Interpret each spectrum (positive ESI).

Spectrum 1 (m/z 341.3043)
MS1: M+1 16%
341.304=999 "precursor"
85.102=112 "C6H13+"
95.086=108 "C7H11+"
109.101=75 "C8H13+"
81.070=70 "C6H9+"
97.101=70 "C7H13+"
285.278=53
83.086=50 "C6H11+"
123.117=40 "C9H15+"
111.117=24 "C8H15+"
267.267=21
137.132=18 "C10H17+"
89.060=12
103.076=11 "C5H11O2+"
-> Ion formula C21H41O3+; adduct and structure open. Class: Glycerolipids. Possibly formed in the source. Confidence 1.00. Retention 11.6 min. Energy setting: 25.

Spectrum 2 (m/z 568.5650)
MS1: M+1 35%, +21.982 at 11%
550.555=999 "C36H72NO2+"
284.294=486 "C18H38NO+"
568.565=300 "precursor"
266.283=148
302.305=72 "C18H40NO2+"
184.073=66
532.544=54 "C36H70NO+"
268.300=43
-> Lipid Cer 36:0;O2 (C36H73NO3, [M+H]+), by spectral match. Class: ceramide. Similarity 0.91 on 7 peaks. Retention 11.6 min. Energy setting: 25.

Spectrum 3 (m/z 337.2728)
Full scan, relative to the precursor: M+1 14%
337.273=999 "precursor"
95.086=242 "C7H11+"
81.070=197 "C6H9+"
109.101=121 "C8H13+"
83.086=104 "C6H11+"
123.117=87 "C9H15+"
93.070=75 "C7H9+"
121.101=65 "C9H13+"
97.101=61 "C7H13+"
107.086=53 "C8H11+"
263.236=48
133.101=45 "C10H13+"
161.132=44 "C12H17+"
137.132=35 "C10H17+"
-> Ion formula C21H37O3+; adduct and structure open. Possibly formed in the source. Confidence 1.00. Retention 11.6 min. Energy setting: 25.

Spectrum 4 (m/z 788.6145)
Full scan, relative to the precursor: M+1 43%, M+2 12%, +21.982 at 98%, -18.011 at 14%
184.073=999 "C5H15NO4P+"
788.616=51 "precursor"
-> [M+H]+ of PC 36:1, C44H86NO8P (rule-based lipid annotation). Retention 11.6 min. Energy setting: 25.

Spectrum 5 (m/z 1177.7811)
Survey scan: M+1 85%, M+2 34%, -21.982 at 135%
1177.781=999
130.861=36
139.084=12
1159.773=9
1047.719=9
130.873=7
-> No annotation. Retention 11.6 min. Energy setting: 25.

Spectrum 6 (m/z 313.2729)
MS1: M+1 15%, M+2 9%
313.273=999 "precursor"
95.086=138 "C7H11+"
85.101=115 "C6H13+"
109.101=94 "C8H13+"
83.086=86 "C6H11+"
81.070=72 "C6H9+"
257.246=66
271.224=57
123.117=49 "C9H15+"
97.101=48 "C7H13+"
239.236=31
111.117=31 "C8H15+"
217.195=19 "C16H25+"
89.060=18
-> Ion formula C19H37O3+; adduct and structure open. Possibly formed in the source. Confidence 1.00. Retention 11.6 min. Energy setting: 25.

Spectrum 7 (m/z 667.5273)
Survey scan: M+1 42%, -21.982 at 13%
667.525=999 "precursor"
355.260=27 "C22H36NaO2+"
313.273=22 "C19H37O3+"
411.285=17
166.873=12
389.304=9 "C23H42NaO3+"
102.128=8
335.256=7 "C19H36NaO3+"
166.892=6
88.113=6
-> Likely formula C41H72O5 ([M+Na]+, ion C41H72NaO5+). Class: Glycerolipids. Confidence 0.98. Retention 11.6 min. Energy setting: 25.

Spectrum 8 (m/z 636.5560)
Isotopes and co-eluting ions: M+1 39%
313.273=999
339.288=733
337.273=650 "C21H37O3+"
601.518=560 "C39H69O4+"
95.086=151 "C7H11+"
363.288=130
81.070=124 "C6H9+"
109.101=98 "C8H13+"
271.241=94
121.101=87 "C9H13+"
83.086=82 "C6H11+"
135.116=80 "C10H15+"
289.252=77 "C20H33O+"
123.117=73 "C9H15+"
-> DG 36:3, C39H70O5, [M+NH4]+; diacylglycerol by its class-specific fragments. Retention 11.6 min. Energy setting: 25.

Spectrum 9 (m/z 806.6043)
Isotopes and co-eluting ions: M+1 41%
184.073=999 "C5H15NO4P+"
665.586=295
85.102=112 "C6H13+"
415.320=48 "C27H43O3+"
86.097=44 "C5H12N+"
-> Ion formula C47H85NO7P+; adduct and structure open. Class: Glycerophospholipids. Confidence 0.96. Retention 11.6 min. Energy setting: 25.

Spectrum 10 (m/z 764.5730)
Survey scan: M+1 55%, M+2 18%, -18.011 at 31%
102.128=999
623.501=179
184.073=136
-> No annotation. Retention 11.6 min. Energy setting: 25.

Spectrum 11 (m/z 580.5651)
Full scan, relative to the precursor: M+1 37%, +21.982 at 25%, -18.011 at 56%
264.268=999 "C18H34N+"
282.278=136 "C18H36NO+"
562.555=110 "C37H72NO2+"
252.268=102
250.252=43 "C17H32N+"
-> Head-group and chain ions give ceramide: Cer 18:1;O2/19:0, C37H73NO3, [M+H]+. Retention 11.6 min. Energy setting: 25.

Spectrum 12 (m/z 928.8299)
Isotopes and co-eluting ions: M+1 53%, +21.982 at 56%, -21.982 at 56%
601.521=999 "C39H69O4+"
102.128=867
629.545=781
293.210=628
301.218=628 "C20H29O2+"
631.564=548 "C41H75O4+"
264.267=513
95.086=427 "C7H11+"
81.070=417 "C6H9+"
109.101=286 "C8H13+"
93.070=258 "C7H9+"
121.101=250 "C9H13+"
339.285=200
97.102=171 "C7H13+"
-> Ion formula C59H110NO6+; adduct and structure open. Class: Glycerolipids. Confidence 0.99. Retention 11.6 min. Energy setting: 25.

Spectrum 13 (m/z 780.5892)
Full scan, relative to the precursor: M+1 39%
389.304=999 "C25H41O3+"
392.291=265 "C20H43NO4P+"
361.273=134 "C23H37O3+"
184.073=119 "C5H15NO4P+"
597.485=101 "C32H70O7P+"
81.070=84 "C6H9+"
95.086=81 "C7H11+"
146.981=77
721.476=75
294.315=73 "C20H40N+"
121.101=69 "C9H13+"
93.070=67 "C7H9+"
420.323=65 "C22H47NO4P+"
639.570=63 "C43H75O3+"
-> Ion formula C45H83NO7P+; adduct and structure open. Class: Glycerophospholipids. Confidence 0.95. Retention 11.6 min. Energy setting: 25.

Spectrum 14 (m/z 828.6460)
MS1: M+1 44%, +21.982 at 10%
184.073=999 "C5H15NO4P+"
785.543=68
645.484=62 "C36H70O7P+"
86.097=49 "C5H12N+"
-> Ion formula C47H91NO8P+; adduct and structure open. Class: Glycerophospholipids. Confidence 1.00. Retention 11.6 min. Energy setting: 25.

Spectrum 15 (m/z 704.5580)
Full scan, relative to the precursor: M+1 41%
313.273=999
392.291=229 "C20H43NO4P+"
294.315=59
95.086=43 "C7H11+"
307.299=41
-> Lipid PE O-34:1 (C39H78NO7P, [M+H]+), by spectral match. (ether phosphatidylethanolamine). Retention 11.7 min. Energy setting: 25.

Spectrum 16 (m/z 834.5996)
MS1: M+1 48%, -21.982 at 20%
184.073=999 "C5H15NO4P+"
86.097=45 "C5H12N+"
-> Likely formula C48H84NO8P ([M+H]+, ion C48H85NO8P+). Class: Glycerophospholipids. Confidence 1.00. Retention 11.7 min. Energy setting: 25.

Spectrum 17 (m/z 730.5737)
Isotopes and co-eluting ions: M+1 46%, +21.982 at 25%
367.320=999 "C23H43O3+"
313.273=519
339.288=283
364.260=233 "C22H36O4+•"
418.307=135 "C22H45NO4P+"
95.086=89 "C7H11+"
81.070=77 "C6H9+"
83.086=69 "C6H11+"
392.291=66
589.555=64 "C39H73O3+"
109.101=61 "C8H13+"
97.101=60 "C7H13+"
279.268=51 "C19H35O+"
266.284=49 "C18H36N+"
-> Likely formula C41H80NO7P ([M+H]+, ion C41H81NO7P+). Class: Glycerophospholipids. Confidence 0.95. Retention 11.7 min. Energy setting: 25.

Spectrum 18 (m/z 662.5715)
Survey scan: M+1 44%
313.273=999
339.289=985 "C21H39O3+"
389.304=507 "C25H41O3+"
627.532=270
315.267=235
95.086=199 "C7H11+"
81.070=164 "C6H9+"
121.101=158 "C9H13+"
363.288=146 "C23H39O3+"
109.101=119 "C8H13+"
297.257=115 "C22H33+"
135.116=106 "C10H15+"
271.241=103
83.086=100 "C6H11+"
-> Fragments are those of a diacylglycerol. Mass fits DG 38:4, C41H72O5, as [M+NH4]+. Sum composition; the individual chains are not resolved. Retention 11.7 min. Energy setting: 25.

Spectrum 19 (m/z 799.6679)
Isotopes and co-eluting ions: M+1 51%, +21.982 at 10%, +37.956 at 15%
184.073=999 "C5H15NO4P+"
86.097=42 "C5H12N+"
-> sphingomyelin; SM 41:2;O2; C46H91N2O6P; [M+H]+. Retention 11.7 min. Energy setting: 25.

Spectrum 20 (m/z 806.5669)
184.073=999 "C5H15NO4P+"
665.586=126 "C45H77O3+"
86.097=50 "C5H12N+"
806.557=43
85.102=42 "C6H13+"
-> Lipid PC 38:6 (C46H80NO8P, [M+H]+); chains and positions are not fixed. Confidence 0.94. Retention 11.7 min. Energy setting: 25.

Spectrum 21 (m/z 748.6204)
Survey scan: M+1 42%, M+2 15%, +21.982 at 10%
184.073=999 "C5H15NO4P+"
-> Level 3: PC O-34:0 | C42H86NO7P | [M+H]+. Retention 11.7 min. Energy setting: 25.

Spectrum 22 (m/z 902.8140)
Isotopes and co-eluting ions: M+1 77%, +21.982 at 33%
603.533=999 "C39H71O4+"
605.551=185 "C39H73O4+"
601.518=159 "C39H69O4+"
184.073=142
602.520=118
95.086=98 "C7H11+"
265.252=92 "C18H33O+"
81.070=90 "C6H9+"
575.502=88 "C37H67O4+"
109.101=66 "C8H13+"
604.539=63
83.086=57 "C6H11+"
629.562=51
97.101=50 "C7H13+"
-> Lipid: TG 54:3 (C57H104O6, [M+NH4]+). Retention 11.7 min. Energy setting: 25.

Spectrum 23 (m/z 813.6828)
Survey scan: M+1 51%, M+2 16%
184.073=999 "C5H15NO4P+"
-> sphingomyelin; SM 42:2;O2; C47H93N2O6P; [M+H]+. Retention 11.7 min. Energy setting: 25.

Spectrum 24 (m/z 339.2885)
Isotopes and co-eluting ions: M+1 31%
339.289=999 "precursor"
95.086=138 "C7H11+"
83.086=131 "C6H11+"
97.102=99 "C7H13+"
81.070=93 "C6H9+"
121.101=87 "C9H13+"
135.117=82 "C10H15+"
109.101=82 "C8H13+"
149.132=44 "C11H17+"
111.117=41 "C8H15+"
265.252=39 "C18H33O+"
107.086=36 "C8H11+"
93.070=36 "C7H9+"
247.241=35 "C18H31+"
-> Ion formula C21H39O3+; adduct and structure open. Class: Glycerolipids. Confidence 1.00. Retention 11.7 min. Energy setting: 25.

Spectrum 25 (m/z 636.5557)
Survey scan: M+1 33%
339.288=999
337.273=910
601.518=698 "C39H69O4+"
313.273=280
95.086=153 "C7H11+"
81.070=139 "C6H9+"
83.086=88 "C6H11+"
121.101=83 "C9H13+"
109.101=82 "C8H13+"
135.117=71 "C10H15+"
123.117=66 "C9H15+"
263.237=65 "C18H31O+"
97.101=64 "C7H13+"
363.288=48
-> diacylglycerol; DG 18:1_18:2; C39H70O5; [M+NH4]+. Retention 11.7 min. Energy setting: 25.

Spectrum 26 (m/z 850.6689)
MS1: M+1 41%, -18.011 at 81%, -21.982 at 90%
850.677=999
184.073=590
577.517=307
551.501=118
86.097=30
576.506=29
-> Not annotated. Retention 11.7 min. Energy setting: 25.

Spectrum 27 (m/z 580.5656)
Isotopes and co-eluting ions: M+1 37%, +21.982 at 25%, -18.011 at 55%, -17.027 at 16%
264.268=999 "C18H34N+"
282.279=141 "C18H36NO+"
250.252=127 "C17H32N+"
252.268=111 "C17H34N+"
562.554=111 "C37H72NO2+"
-> [M+H]+ of Cer 18:1;O2/19:0, C37H73NO3 (rule-based lipid annotation). Retention 11.7 min. Energy setting: 25.

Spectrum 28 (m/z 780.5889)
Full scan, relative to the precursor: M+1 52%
361.273=999 "C23H37O3+"
420.323=497 "C22H47NO4P+"
203.179=165 "C15H23+"
322.346=155 "C22H44N+"
119.086=126 "C9H11+"
95.086=119 "C7H11+"
81.070=113 "C6H9+"
93.070=98 "C7H9+"
133.101=95 "C10H13+"
335.330=93 "C23H43O+"
121.101=90 "C9H13+"
91.055=88 "C7H7+"
129.055=80 "C6H9O3+"
107.086=78 "C8H11+"
-> Lipid PE O-40:5 (C45H82NO7P, [M+H]+); chains and positions are not fixed. Confidence 0.97. Retention 11.7 min. Energy setting: 25.

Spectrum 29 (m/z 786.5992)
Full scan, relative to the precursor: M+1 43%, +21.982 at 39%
184.073=999 "C5H15NO4P+"
786.600=58 "precursor"
-> Ion formula C44H85NO8P+; adduct and structure open. Class: Glycerophospholipids. Confidence 1.00. Retention 11.7 min. Energy setting: 25.

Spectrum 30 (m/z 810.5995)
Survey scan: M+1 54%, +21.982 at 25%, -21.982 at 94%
184.073=999 "C5H15NO4P+"
630.618=63 "C42H80NO2+"
810.601=55 "precursor"
86.097=46 "C5H12N+"
-> PC 38:4, C46H84NO8P, [M+H]+; phosphatidylcholine by its class-specific fragments. Retention 11.7 min. Energy setting: 25.

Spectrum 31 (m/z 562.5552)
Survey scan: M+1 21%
264.268=999 "C18H34N+"
282.278=140 "C18H36NO+"
250.253=105 "C17H32N+"
252.268=99 "C17H34N+"
562.556=91 "precursor"
-> Level 3: Cer 18:1;O2/19:0 | C37H73NO3 | [M+H-H2O]+. Retention 11.8 min. Energy setting: 25.

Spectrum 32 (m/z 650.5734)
353.304=999 "C22H41O3+"
337.273=952 "C21H37O3+"
615.534=720 "C40H71O4+"
334.172=297
339.288=281
351.288=184 "C22H39O3+"
335.174=172
333.169=166
306.141=160
81.070=151 "C6H9+"
95.086=141 "C7H11+"
97.101=119 "C7H13+"
109.101=108 "C8H13+"
83.086=96 "C6H11+"
-> Likely formula C40H72O5 ([M+NH4]+, ion C40H76NO5+). Class: Glycerolipids. Confidence 0.96. Retention 11.8 min. Energy setting: 25.

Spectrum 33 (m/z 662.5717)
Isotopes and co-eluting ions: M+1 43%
339.288=999 "C21H39O3+"
341.304=500 "C21H41O3+"
313.273=453
627.534=258 "C41H71O4+"
389.303=203
363.288=187
95.086=185 "C7H11+"
337.273=184
81.070=137 "C6H9+"
121.101=123 "C9H13+"
203.179=118 "C15H23+"
271.242=109 "C20H31+"
109.101=104 "C8H13+"
315.268=95 "C22H35O+"
-> diacylglycerol; DG 38:4; C41H72O5; [M+NH4]+. Retention 11.8 min. Energy setting: 25.

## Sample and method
Organism: Mus musculus
Acquired on: Thermo Q Exactive Plus Orbitrap
Run details: time: 3 h NAC; treatment: 24 h fasting then N-acetylcysteine; method: positive mode, reversed phase C18; genotype: wild type; material: liver; chromatography: Reversed phase; ACQUITY UPLC CSH C18 (100 x 2.1mm,1.7um)
Title: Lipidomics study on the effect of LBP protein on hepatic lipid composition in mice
